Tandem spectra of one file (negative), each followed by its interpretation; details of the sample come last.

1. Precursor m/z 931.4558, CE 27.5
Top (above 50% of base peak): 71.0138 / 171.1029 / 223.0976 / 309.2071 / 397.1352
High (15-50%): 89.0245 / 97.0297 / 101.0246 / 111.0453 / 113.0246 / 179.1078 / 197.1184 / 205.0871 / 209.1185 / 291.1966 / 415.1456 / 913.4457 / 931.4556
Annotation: C45H71O20-; most likely C45H72O20 as [M-H]-. No structure assigned.
Fragment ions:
  931.4556: precursor
  913.4457: C45H69O19- (H2O lost)
  415.1456: C15H27O13-
  397.1352: C15H25O12-
  309.2071: C18H29O4-
  291.1966: C18H27O3-
  223.0976: C12H15O4-
  209.1185: C12H17O3-
  205.0871: C12H13O3-
  197.1184: C11H17O3-
  179.1078: C11H15O2-
  171.1029: C9H15O3-
  113.0246: C5H5O3-
  111.0453: C6H7O2-
  101.0246: C4H5O3-
  97.0297: C5H5O2-
  89.0245: C3H5O3-
  71.0138: C3H3O2-

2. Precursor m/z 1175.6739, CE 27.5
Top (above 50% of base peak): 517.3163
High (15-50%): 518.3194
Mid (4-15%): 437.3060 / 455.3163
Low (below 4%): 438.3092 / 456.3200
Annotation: Unknown.

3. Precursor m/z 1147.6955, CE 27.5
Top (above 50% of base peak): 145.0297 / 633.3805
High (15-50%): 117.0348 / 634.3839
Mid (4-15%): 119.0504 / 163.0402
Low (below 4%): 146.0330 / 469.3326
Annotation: No annotation.

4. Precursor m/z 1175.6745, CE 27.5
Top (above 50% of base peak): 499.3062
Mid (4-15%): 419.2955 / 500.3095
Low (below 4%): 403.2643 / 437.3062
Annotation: Not annotated.

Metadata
Organism listed for the study: Quercus aliena var. acutiserrata
Instrument: Q Exactive
Title: Reference metabolome of Quercus aliena var. acutiserrata, several tissues, redundant spectra removed
